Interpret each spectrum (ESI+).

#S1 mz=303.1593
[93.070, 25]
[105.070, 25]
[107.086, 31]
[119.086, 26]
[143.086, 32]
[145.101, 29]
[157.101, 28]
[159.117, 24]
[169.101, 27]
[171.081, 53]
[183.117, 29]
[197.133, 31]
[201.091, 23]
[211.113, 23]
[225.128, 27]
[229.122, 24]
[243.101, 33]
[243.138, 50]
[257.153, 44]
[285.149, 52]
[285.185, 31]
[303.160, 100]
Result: Ion formula C18H23O4+; adduct and structure open. It comes off at 522 s.
Peak formulas, by exact mass: 93.070 = C7H9+ | 105.070 = C8H9+ | 107.086 = C8H11+ | 119.086 = C9H11+ | 143.086 = C11H11+ | 145.101 = C11H13+ | 157.101 = C12H13+ | 159.117 = C12H15+ | 169.101 = C13H13+ | 171.081 = C12H11O+ | 183.117 = C14H15+ | 197.133 = C15H17+ | 201.091 = C13H13O2+ | 211.113 = C15H15O+ loss of C3H8O3 | 225.128 = C16H17O+ loss of C2H6O3 | 229.122 = C15H17O2+ loss of C3H6O2 | 243.138 = C16H19O2+ loss of C2H4O2 | 285.149 = C18H21O3+ loss of H2O | 303.160 = C18H23O4+ precursor

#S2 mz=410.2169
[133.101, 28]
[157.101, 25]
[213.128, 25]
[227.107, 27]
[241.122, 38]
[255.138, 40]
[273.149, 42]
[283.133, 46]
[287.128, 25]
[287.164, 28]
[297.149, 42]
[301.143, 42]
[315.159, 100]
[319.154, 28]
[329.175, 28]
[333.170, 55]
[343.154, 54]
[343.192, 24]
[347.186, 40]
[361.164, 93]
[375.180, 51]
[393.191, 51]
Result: C21H32NO7+; most likely C21H28O7 as [M+NH4]+. No structure assigned. It comes off at 523 s.
Peak formulas, by exact mass: 133.101 = C10H13+ | 157.101 = C12H13+ | 213.128 = C15H17O+ | 273.149 = C17H21O3+ | 283.133 = C18H19O3+ | 287.164 = C18H23O3+ | 297.149 = C19H21O3+ | 315.159 = C19H23O4+ loss of C2H9NO3 | 319.154 = C18H23O5+ loss of C3H9NO2 | 329.175 = C20H25O4+ loss of CH7NO3 | 333.170 = C19H25O5+ loss of C2H7NO2 | 347.186 = C20H27O5+ loss of CH5NO2 | 393.191 = C21H29O7+ loss of NH3

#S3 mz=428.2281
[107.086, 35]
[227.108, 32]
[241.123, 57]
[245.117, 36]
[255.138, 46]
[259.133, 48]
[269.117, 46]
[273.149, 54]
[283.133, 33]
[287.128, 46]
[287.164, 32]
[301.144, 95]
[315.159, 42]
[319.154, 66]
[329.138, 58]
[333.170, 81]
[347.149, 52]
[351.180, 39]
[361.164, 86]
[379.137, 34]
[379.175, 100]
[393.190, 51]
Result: C21H34NO8+; most likely C21H30O8 as [M+NH4]+. No structure assigned. It comes off at 524 s.
Peak formulas, by exact mass: 107.086 = C8H11+ | 227.108 = C15H15O2+ | 283.133 = C18H19O3+ | 287.164 = C18H23O3+ | 301.144 = C18H21O4+ | 319.154 = C18H23O5+ | 333.170 = C19H25O5+ loss of C2H9NO3 | 347.149 = C19H23O6+ loss of C2H11NO2 | 379.175 = C20H27O7+ loss of CH7NO

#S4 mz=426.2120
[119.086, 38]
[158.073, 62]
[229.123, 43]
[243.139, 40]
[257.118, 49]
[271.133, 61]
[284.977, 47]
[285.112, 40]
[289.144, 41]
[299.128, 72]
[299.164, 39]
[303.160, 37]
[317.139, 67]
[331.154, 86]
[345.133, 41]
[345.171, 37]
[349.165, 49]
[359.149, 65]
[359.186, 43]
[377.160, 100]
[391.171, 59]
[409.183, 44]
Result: C21H32NO8+; most likely C21H28O8 as [M+NH4]+. No structure assigned. It comes off at 524 s.
Peak formulas, by exact mass: 119.086 = C9H11+ | 158.073 = C11H10O+• | 229.123 = C15H17O2+ | 243.139 = C16H19O2+ | 289.144 = C17H21O4+ | 299.128 = C18H19O4+ | 299.164 = C19H23O3+ | 303.160 = C18H23O4+ | 317.139 = C18H21O5+ | 345.171 = C20H25O5+ loss of CH7NO3 | 349.165 = C19H25O6+ loss of C2H7NO2 | 377.160 = C20H25O7+ loss of CH7NO

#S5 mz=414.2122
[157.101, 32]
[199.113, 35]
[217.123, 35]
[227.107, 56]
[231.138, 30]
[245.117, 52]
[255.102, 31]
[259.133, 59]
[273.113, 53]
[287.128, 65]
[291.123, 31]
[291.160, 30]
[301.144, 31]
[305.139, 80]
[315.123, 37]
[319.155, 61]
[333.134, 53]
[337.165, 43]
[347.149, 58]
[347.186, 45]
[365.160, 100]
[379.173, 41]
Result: C20H32NO8+; most likely C20H28O8 as [M+NH4]+. No structure assigned. It comes off at 526 s.
Peak formulas, by exact mass: 157.101 = C12H13+ | 199.113 = C14H15O+ | 217.123 = C14H17O2+ | 227.107 = C15H15O2+ | 231.138 = C15H19O2+ | 287.128 = C17H19O4+ | 291.160 = C17H23O4+ | 301.144 = C18H21O4+ | 305.139 = C17H21O5+ | 315.123 = C18H19O5+ loss of C2H13NO3 | 319.155 = C18H23O5+ loss of C2H9NO3 | 333.134 = C18H21O6+ loss of C2H11NO2 | 337.165 = C18H25O6+ loss of C2H7NO2 | 347.149 = C19H23O6+ loss of CH9NO2 | 365.160 = C19H25O7+ loss of CH7NO

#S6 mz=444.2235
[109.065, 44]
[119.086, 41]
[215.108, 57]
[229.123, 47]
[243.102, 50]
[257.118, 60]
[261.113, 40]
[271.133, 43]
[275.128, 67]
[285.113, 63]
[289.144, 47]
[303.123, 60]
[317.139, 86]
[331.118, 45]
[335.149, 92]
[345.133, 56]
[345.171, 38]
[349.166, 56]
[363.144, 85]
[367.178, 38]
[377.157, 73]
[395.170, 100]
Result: C21H34NO9+; most likely C21H30O9 as [M+NH4]+. No structure assigned. It comes off at 527 s.
Peak formulas, by exact mass: 109.065 = C7H9O+ | 119.086 = C9H11+ | 215.108 = C14H15O2+ | 229.123 = C15H17O2+ | 243.102 = C15H15O3+ | 317.139 = C18H21O5+ | 331.118 = C18H19O6+ | 335.149 = C18H23O6+ | 345.171 = C20H25O5+ loss of CH9NO4 | 349.166 = C19H25O6+ loss of C2H9NO3 | 395.170 = C20H27O8+ loss of CH7NO

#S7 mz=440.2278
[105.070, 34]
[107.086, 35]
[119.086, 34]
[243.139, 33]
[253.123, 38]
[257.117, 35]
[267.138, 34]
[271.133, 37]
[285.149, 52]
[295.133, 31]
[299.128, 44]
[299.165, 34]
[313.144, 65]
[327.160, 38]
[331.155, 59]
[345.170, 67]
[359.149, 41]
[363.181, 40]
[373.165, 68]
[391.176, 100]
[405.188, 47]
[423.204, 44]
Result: C22H34NO8+; most likely C22H30O8 as [M+NH4]+. No structure assigned. It comes off at 527 s.
Peak formulas, by exact mass: 105.070 = C8H9+ | 107.086 = C8H11+ | 119.086 = C9H11+ | 243.139 = C16H19O2+ | 295.133 = C19H19O3+ | 299.165 = C19H23O3+ | 313.144 = C19H21O4+ | 327.160 = C20H23O4+ | 331.155 = C19H23O5+ | 345.170 = C20H25O5+ loss of C2H9NO3 | 363.181 = C20H27O6+ loss of C2H7NO2 | 391.176 = C21H27O7+ loss of CH7NO

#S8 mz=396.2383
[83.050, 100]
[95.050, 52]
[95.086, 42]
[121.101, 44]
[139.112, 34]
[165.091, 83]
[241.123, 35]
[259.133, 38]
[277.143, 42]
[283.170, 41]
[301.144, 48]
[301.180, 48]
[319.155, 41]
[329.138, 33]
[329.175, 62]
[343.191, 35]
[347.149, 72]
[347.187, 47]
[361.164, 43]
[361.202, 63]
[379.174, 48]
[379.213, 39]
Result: C21H34NO6+; most likely C21H30O6 as [M+NH4]+. No structure assigned. It comes off at 529 s.
Peak formulas, by exact mass: 83.050 = C5H7O+ | 95.050 = C6H7O+ | 95.086 = C7H11+ | 121.101 = C9H13+ | 139.112 = C9H15O+ | 165.091 = C10H13O2+ | 283.170 = C19H23O2+ | 301.144 = C18H21O4+ loss of C3H13NO2 | 301.180 = C19H25O3+ loss of C2H9NO3 | 319.155 = C18H23O5+ loss of C3H11NO | 329.175 = C20H25O4+ loss of CH9NO2 | 343.191 = C21H27O4+ loss of 2 H2O + NH3 | 347.187 = C20H27O5+ loss of CH7NO | 361.202 = C21H29O5+ loss of H2O + NH3 | 379.213 = C21H31O6+ loss of NH3

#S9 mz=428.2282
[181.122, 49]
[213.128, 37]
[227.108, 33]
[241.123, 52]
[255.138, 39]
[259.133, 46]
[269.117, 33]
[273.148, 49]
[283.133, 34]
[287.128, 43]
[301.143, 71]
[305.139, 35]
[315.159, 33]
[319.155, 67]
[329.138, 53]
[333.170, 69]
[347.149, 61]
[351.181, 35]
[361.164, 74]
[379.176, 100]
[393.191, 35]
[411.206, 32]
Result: C21H34NO8+; most likely C21H30O8 as [M+NH4]+. No structure assigned. It comes off at 530 s.
Peak formulas, by exact mass: 181.122 = C11H17O2+ | 213.128 = C15H17O+ | 227.108 = C15H15O2+ | 283.133 = C18H19O3+ | 319.155 = C18H23O5+ | 333.170 = C19H25O5+ loss of C2H9NO3 | 347.149 = C19H23O6+ loss of C2H11NO2 | 351.181 = C19H27O6+ loss of C2H7NO2 | 379.176 = C20H27O7+ loss of CH7NO | 393.191 = C21H29O7+ loss of H2O + NH3

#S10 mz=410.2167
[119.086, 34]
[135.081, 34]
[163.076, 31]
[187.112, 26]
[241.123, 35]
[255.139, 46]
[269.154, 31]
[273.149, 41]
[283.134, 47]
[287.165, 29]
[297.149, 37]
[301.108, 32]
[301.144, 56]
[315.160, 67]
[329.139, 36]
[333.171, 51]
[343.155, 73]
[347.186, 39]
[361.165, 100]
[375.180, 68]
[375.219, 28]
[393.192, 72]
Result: C21H32NO7+; most likely C21H28O7 as [M+NH4]+. No structure assigned. It comes off at 530 s.
Peak formulas, by exact mass: 119.086 = C9H11+ | 135.081 = C9H11O+ | 163.076 = C10H11O2+ | 187.112 = C13H15O+ | 269.154 = C18H21O2+ | 273.149 = C17H21O3+ | 283.134 = C18H19O3+ | 287.165 = C18H23O3+ | 297.149 = C19H21O3+ | 301.144 = C18H21O4+ | 315.160 = C19H23O4+ loss of C2H9NO3 | 329.139 = C19H21O5+ loss of C2H11NO2 | 333.171 = C19H25O5+ loss of C2H7NO2 | 343.155 = C20H23O5+ loss of CH9NO2 | 347.186 = C20H27O5+ loss of CH5NO2 | 361.165 = C20H25O6+ loss of CH7NO | 375.180 = C21H27O6+ loss of H2O + NH3 | 393.192 = C21H29O7+ loss of NH3

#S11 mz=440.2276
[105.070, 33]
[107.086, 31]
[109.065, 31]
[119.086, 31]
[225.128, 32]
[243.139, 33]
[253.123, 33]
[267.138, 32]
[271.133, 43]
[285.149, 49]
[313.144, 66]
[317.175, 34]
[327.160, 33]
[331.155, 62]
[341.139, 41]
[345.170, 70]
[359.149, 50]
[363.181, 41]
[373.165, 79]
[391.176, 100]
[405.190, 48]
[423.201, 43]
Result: C22H34NO8+; most likely C22H30O8 as [M+NH4]+. No structure assigned. It comes off at 533 s.
Peak formulas, by exact mass: 105.070 = C8H9+ | 107.086 = C8H11+ | 109.065 = C7H9O+ | 119.086 = C9H11+ | 225.128 = C16H17O+ | 243.139 = C16H19O2+ | 313.144 = C19H21O4+ | 317.175 = C19H25O4+ | 327.160 = C20H23O4+ | 331.155 = C19H23O5+ | 341.139 = C20H21O5+ loss of C2H13NO3 | 345.170 = C20H25O5+ loss of C2H9NO3 | 359.149 = C20H23O6+ loss of C2H11NO2 | 363.181 = C20H27O6+ loss of C2H7NO2 | 373.165 = C21H25O6+ loss of CH9NO2 | 391.176 = C21H27O7+ loss of CH7NO

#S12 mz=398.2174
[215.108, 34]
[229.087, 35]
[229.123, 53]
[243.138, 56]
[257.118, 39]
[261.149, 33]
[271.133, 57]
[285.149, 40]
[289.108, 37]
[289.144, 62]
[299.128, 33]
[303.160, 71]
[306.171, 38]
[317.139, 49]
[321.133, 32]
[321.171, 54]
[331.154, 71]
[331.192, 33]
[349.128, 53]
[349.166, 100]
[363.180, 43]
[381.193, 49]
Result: Ion formula C20H32NO7+; adduct and structure open. It comes off at 539 s.
Peak formulas, by exact mass: 215.108 = C14H15O2+ | 261.149 = C16H21O3+ | 271.133 = C17H19O3+ | 285.149 = C18H21O3+ | 289.144 = C17H21O4+ | 299.128 = C18H19O4+ loss of C2H13NO3 | 303.160 = C18H23O4+ loss of C2H9NO3 | 306.171 = C17H24NO4+ loss of C3H8O3 | 317.139 = C18H21O5+ loss of C2H11NO2 | 321.133 = C17H21O6+ loss of C3H11NO | 321.171 = C18H25O5+ loss of C2H7NO2 | 331.154 = C19H23O5+ loss of CH9NO2 | 349.166 = C19H25O6+ loss of CH7NO | 363.180 = C20H27O6+ loss of H2O + NH3

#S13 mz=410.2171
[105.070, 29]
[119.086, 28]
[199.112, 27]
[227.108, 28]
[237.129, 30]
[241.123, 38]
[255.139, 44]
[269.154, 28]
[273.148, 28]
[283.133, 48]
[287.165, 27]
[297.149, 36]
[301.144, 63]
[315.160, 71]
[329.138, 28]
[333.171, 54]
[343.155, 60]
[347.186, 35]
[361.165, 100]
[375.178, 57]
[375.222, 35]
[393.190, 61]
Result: C21H32NO7+; most likely C21H28O7 as [M+NH4]+. No structure assigned. It comes off at 539 s.
Peak formulas, by exact mass: 105.070 = C8H9+ | 119.086 = C9H11+ | 199.112 = C14H15O+ | 269.154 = C18H21O2+ | 283.133 = C18H19O3+ | 287.165 = C18H23O3+ | 297.149 = C19H21O3+ | 301.144 = C18H21O4+ | 315.160 = C19H23O4+ loss of C2H9NO3 | 333.171 = C19H25O5+ loss of C2H7NO2 | 343.155 = C20H23O5+ loss of CH9NO2 | 347.186 = C20H27O5+ loss of CH5NO2 | 361.165 = C20H25O6+ loss of CH7NO

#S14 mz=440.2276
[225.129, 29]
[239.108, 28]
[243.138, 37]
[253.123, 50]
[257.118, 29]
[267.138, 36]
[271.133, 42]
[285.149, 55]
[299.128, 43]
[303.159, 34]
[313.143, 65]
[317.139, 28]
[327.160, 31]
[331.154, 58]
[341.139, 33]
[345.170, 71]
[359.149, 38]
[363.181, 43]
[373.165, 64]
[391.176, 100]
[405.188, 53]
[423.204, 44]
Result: C22H34NO8+; most likely C22H30O8 as [M+NH4]+. No structure assigned. It comes off at 540 s.
Peak formulas, by exact mass: 225.129 = C16H17O+ | 239.108 = C16H15O2+ | 243.138 = C16H19O2+ | 303.159 = C18H23O4+ | 313.143 = C19H21O4+ | 327.160 = C20H23O4+ | 331.154 = C19H23O5+ | 341.139 = C20H21O5+ loss of C2H13NO3 | 345.170 = C20H25O5+ loss of C2H9NO3 | 363.181 = C20H27O6+ loss of C2H7NO2 | 373.165 = C21H25O6+ loss of CH9NO2 | 391.176 = C21H27O7+ loss of CH7NO

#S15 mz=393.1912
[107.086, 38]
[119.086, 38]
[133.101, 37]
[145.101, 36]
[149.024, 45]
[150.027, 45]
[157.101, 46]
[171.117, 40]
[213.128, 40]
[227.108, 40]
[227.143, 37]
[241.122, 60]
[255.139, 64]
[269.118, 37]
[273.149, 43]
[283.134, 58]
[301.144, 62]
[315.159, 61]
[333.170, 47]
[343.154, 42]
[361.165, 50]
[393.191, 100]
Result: Ion formula C21H29O7+; adduct and structure open. It comes off at 540 s.
Peak formulas, by exact mass: 107.086 = C8H11+ | 119.086 = C9H11+ | 133.101 = C10H13+ | 145.101 = C11H13+ | 149.024 = C8H5O3+ | 157.101 = C12H13+ | 171.117 = C13H15+ | 213.128 = C15H17O+ | 227.108 = C15H15O2+ | 227.143 = C16H19O+ | 255.139 = C17H19O2+ | 273.149 = C17H21O3+ | 283.134 = C18H19O3+ | 301.144 = C18H21O4+ loss of C3H8O3 | 315.159 = C19H23O4+ loss of C2H6O3 | 333.170 = C19H25O5+ loss of C2H4O2 | 361.165 = C20H25O6+ loss of CH4O | 393.191 = C21H29O7+ precursor

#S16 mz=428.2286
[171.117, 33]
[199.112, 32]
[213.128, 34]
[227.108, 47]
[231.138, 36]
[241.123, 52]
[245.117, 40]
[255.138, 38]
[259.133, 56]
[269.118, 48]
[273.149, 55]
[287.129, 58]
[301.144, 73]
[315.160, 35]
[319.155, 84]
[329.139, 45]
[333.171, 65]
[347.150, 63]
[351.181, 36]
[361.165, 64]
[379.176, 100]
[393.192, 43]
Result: C21H34NO8+; most likely C21H30O8 as [M+NH4]+. No structure assigned. It comes off at 542 s.
Peak formulas, by exact mass: 171.117 = C13H15+ | 199.112 = C14H15O+ | 213.128 = C15H17O+ | 227.108 = C15H15O2+ | 231.138 = C15H19O2+ | 301.144 = C18H21O4+ | 315.160 = C19H23O4+ | 319.155 = C18H23O5+ | 329.139 = C19H21O5+ loss of C2H13NO3 | 333.171 = C19H25O5+ loss of C2H9NO3 | 347.150 = C19H23O6+ loss of C2H11NO2 | 351.181 = C19H27O6+ loss of C2H7NO2 | 361.165 = C20H25O6+ loss of CH9NO2 | 379.176 = C20H27O7+ loss of CH7NO | 393.192 = C21H29O7+ loss of H2O + NH3

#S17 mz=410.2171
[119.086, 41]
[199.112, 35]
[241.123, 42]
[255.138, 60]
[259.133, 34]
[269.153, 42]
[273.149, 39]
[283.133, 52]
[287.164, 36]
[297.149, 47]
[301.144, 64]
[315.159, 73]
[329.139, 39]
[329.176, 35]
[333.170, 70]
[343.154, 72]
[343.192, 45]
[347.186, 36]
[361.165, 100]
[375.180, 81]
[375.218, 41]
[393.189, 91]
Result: Ion formula C21H32NO7+; adduct and structure open. It comes off at 545 s.
Peak formulas, by exact mass: 119.086 = C9H11+ | 199.112 = C14H15O+ | 259.133 = C16H19O3+ | 269.153 = C18H21O2+ | 273.149 = C17H21O3+ | 283.133 = C18H19O3+ | 287.164 = C18H23O3+ | 297.149 = C19H21O3+ | 301.144 = C18H21O4+ | 315.159 = C19H23O4+ loss of C2H9NO3 | 329.139 = C19H21O5+ loss of C2H11NO2 | 329.176 = C20H25O4+ loss of CH7NO3 | 333.170 = C19H25O5+ loss of C2H7NO2 | 343.154 = C20H23O5+ loss of CH9NO2 | 347.186 = C20H27O5+ loss of CH5NO2 | 361.165 = C20H25O6+ loss of CH7NO

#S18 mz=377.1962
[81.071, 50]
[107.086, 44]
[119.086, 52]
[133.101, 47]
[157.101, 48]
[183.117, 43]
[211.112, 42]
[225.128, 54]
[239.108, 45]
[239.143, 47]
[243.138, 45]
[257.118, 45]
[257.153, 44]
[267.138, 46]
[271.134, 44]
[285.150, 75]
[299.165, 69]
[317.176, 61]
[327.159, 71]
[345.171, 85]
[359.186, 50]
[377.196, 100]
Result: Ion formula C21H29O6+; adduct and structure open. It comes off at 546 s.
Peak formulas, by exact mass: 81.071 = C6H9+ | 107.086 = C8H11+ | 119.086 = C9H11+ | 133.101 = C10H13+ | 157.101 = C12H13+ | 183.117 = C14H15+ | 211.112 = C15H15O+ | 225.128 = C16H17O+ | 239.143 = C17H19O+ | 243.138 = C16H19O2+ | 257.118 = C16H17O3+ | 257.153 = C17H21O2+ | 267.138 = C18H19O2+ | 271.134 = C17H19O3+ | 285.150 = C18H21O3+ loss of C3H8O3 | 299.165 = C19H23O3+ loss of C2H6O3 | 317.176 = C19H25O4+ loss of C2H4O2 | 327.159 = C20H23O4+ loss of CH6O2 | 345.171 = C20H25O5+ loss of CH4O | 359.186 = C21H27O5+ loss of H2O | 377.196 = C21H29O6+ precursor

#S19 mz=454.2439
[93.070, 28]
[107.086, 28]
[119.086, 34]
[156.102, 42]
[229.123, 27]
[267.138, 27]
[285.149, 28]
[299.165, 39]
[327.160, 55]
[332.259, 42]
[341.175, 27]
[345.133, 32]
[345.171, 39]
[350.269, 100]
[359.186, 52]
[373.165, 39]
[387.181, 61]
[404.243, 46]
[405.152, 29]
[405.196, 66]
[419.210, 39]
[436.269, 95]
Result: Ion formula C23H36NO8+; adduct and structure open. It comes off at 547 s.
Peak formulas, by exact mass: 93.070 = C7H9+ | 107.086 = C8H11+ | 119.086 = C9H11+ | 156.102 = C8H14NO2+ | 229.123 = C15H17O2+ | 327.160 = C20H23O4+ | 332.259 = C21H34NO2+ | 341.175 = C21H25O4+ | 345.171 = C20H25O5+ | 359.186 = C21H27O5+ loss of C2H9NO3 | 373.165 = C21H25O6+ loss of C2H11NO2 | 387.181 = C22H27O6+ loss of CH9NO2

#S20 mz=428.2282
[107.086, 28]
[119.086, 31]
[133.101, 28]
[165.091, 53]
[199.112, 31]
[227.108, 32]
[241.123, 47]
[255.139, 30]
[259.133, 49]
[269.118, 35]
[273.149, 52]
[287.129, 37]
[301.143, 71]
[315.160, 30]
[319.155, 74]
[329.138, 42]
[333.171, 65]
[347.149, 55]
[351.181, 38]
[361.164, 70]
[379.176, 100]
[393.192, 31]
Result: C21H34NO8+; most likely C21H30O8 as [M+NH4]+. No structure assigned. It comes off at 548 s.
Peak formulas, by exact mass: 107.086 = C8H11+ | 119.086 = C9H11+ | 133.101 = C10H13+ | 165.091 = C10H13O2+ | 199.112 = C14H15O+ | 227.108 = C15H15O2+ | 301.143 = C18H21O4+ | 315.160 = C19H23O4+ | 319.155 = C18H23O5+ | 333.171 = C19H25O5+ loss of C2H9NO3 | 347.149 = C19H23O6+ loss of C2H11NO2 | 351.181 = C19H27O6+ loss of C2H7NO2 | 379.176 = C20H27O7+ loss of CH7NO | 393.192 = C21H29O7+ loss of H2O + NH3

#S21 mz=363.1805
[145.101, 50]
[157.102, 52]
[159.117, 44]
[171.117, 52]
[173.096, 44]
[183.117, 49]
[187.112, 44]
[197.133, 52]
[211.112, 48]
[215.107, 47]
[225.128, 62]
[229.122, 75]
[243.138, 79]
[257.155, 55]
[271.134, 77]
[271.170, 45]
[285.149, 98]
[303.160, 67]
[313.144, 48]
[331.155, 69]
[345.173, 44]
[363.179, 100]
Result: Ion formula C20H27O6+; adduct and structure open. It comes off at 550 s.
Peak formulas, by exact mass: 145.101 = C11H13+ | 157.102 = C12H13+ | 159.117 = C12H15+ | 171.117 = C13H15+ | 173.096 = C12H13O+ | 183.117 = C14H15+ | 187.112 = C13H15O+ | 197.133 = C15H17+ | 211.112 = C15H15O+ | 215.107 = C14H15O2+ | 225.128 = C16H17O+ | 229.122 = C15H17O2+ | 243.138 = C16H19O2+ | 257.155 = C17H21O2+ | 271.134 = C17H19O3+ loss of C3H8O3 | 271.170 = C18H23O2+ loss of C2H4O4 | 285.149 = C18H21O3+ loss of C2H6O3 | 303.160 = C18H23O4+ loss of C2H4O2 | 313.144 = C19H21O4+ loss of CH6O2 | 331.155 = C19H23O5+ loss of CH4O | 363.179 = C20H27O6+ precursor

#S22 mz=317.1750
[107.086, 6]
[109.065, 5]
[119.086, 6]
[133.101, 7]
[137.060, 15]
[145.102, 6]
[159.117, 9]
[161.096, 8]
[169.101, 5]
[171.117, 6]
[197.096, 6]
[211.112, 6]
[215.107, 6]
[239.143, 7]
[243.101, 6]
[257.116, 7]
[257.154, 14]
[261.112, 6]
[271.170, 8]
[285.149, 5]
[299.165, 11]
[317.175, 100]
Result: Ion formula C19H25O4+; adduct and structure open. It comes off at 551 s.
Peak formulas, by exact mass: 107.086 = C8H11+ | 109.065 = C7H9O+ | 119.086 = C9H11+ | 133.101 = C10H13+ | 137.060 = C8H9O2+ | 145.102 = C11H13+ | 159.117 = C12H15+ | 161.096 = C11H13O+ | 169.101 = C13H13+ | 171.117 = C13H15+ | 197.096 = C14H13O+ | 211.112 = C15H15O+ | 215.107 = C14H15O2+ | 239.143 = C17H19O+ loss of C2H6O3 | 257.154 = C17H21O2+ loss of C2H4O2 | 261.112 = C15H17O4+ loss of C4H8 | 271.170 = C18H23O2+ loss of CH2O2 | 285.149 = C18H21O3+ loss of CH4O | 299.165 = C19H23O3+ loss of H2O | 317.175 = C19H25O4+ precursor

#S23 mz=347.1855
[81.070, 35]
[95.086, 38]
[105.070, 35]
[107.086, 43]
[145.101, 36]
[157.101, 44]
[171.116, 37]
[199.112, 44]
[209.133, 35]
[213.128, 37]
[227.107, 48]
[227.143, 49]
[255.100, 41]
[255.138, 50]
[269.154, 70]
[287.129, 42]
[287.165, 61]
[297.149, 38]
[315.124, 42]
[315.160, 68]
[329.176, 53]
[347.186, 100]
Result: Ion formula C20H27O5+; adduct and structure open. It comes off at 551 s.
Peak formulas, by exact mass: 81.070 = C6H9+ | 95.086 = C7H11+ | 105.070 = C8H9+ | 107.086 = C8H11+ | 145.101 = C11H13+ | 157.101 = C12H13+ | 171.116 = C13H15+ | 199.112 = C14H15O+ | 209.133 = C16H17+ | 213.128 = C15H17O+ | 227.107 = C15H15O2+ | 227.143 = C16H19O+ | 255.138 = C17H19O2+ loss of C3H8O3 | 269.154 = C18H21O2+ loss of C2H6O3 | 287.129 = C17H19O4+ loss of C3H8O | 287.165 = C18H23O3+ loss of C2H4O2 | 297.149 = C19H21O3+ loss of CH6O2 | 315.160 = C19H23O4+ loss of CH4O | 329.176 = C20H25O4+ loss of H2O | 347.186 = C20H27O5+ precursor

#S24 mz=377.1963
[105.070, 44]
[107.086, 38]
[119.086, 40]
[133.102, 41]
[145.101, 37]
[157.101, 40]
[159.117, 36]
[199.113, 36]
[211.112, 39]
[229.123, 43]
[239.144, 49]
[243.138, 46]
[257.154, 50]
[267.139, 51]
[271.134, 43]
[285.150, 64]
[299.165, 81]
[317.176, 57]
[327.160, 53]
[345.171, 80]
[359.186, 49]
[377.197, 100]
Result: Ion formula C21H29O6+; adduct and structure open. It comes off at 552 s.
Peak formulas, by exact mass: 105.070 = C8H9+ | 107.086 = C8H11+ | 119.086 = C9H11+ | 133.102 = C10H13+ | 145.101 = C11H13+ | 157.101 = C12H13+ | 159.117 = C12H15+ | 199.113 = C14H15O+ | 211.112 = C15H15O+ | 229.123 = C15H17O2+ | 239.144 = C17H19O+ | 243.138 = C16H19O2+ | 257.154 = C17H21O2+ | 267.139 = C18H19O2+ | 271.134 = C17H19O3+ | 285.150 = C18H21O3+ loss of C3H8O3 | 299.165 = C19H23O3+ loss of C2H6O3 | 317.176 = C19H25O4+ loss of C2H4O2 | 327.160 = C20H23O4+ loss of CH6O2 | 345.171 = C20H25O5+ loss of CH4O | 359.186 = C21H27O5+ loss of H2O | 377.197 = C21H29O6+ precursor

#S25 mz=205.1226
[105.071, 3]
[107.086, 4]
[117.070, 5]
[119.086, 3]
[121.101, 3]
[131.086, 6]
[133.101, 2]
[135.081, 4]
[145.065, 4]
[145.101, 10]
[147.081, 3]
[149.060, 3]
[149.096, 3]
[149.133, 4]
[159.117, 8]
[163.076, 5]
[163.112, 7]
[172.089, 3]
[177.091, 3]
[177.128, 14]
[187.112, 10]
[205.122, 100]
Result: Ion formula C13H17O2+; adduct and structure open. It comes off at 552 s.
Peak formulas, by exact mass: 105.071 = C8H9+ | 107.086 = C8H11+ loss of C5H6O2 | 117.070 = C9H9+ loss of C4H8O2 | 119.086 = C9H11+ loss of C4H6O2 | 121.101 = C9H13+ loss of C4H4O2 | 131.086 = C10H11+ loss of C3H6O2 | 133.101 = C10H13+ loss of C3H4O2 | 135.081 = C9H11O+ loss of C4H6O | 145.065 = C10H9O+ loss of C3H8O | 145.101 = C11H13+ loss of C2H4O2 | 147.081 = C10H11O+ loss of C3H6O | 149.060 = C9H9O2+ loss of C4H8 | 149.096 = C10H13O+ loss of C3H4O | 149.133 = C11H17+ loss of C2O2 | 159.117 = C12H15+ loss of CH2O2 | 163.076 = C10H11O2+ loss of C3H6 | 163.112 = C11H15O+ loss of C2H2O | 172.089 = C12H12O+• | 177.091 = C11H13O2+ loss of C2H4 | 177.128 = C12H17O+ loss of CO | 187.112 = C13H15O+ loss of H2O | 205.122 = C13H17O2+ precursor

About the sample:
Source given for the study: environmental samples
Instrument: Q Exactive
Preparation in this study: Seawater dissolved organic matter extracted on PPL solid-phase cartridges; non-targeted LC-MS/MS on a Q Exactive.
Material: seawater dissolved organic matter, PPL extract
Extract: PPL solid-phase extraction
Setting: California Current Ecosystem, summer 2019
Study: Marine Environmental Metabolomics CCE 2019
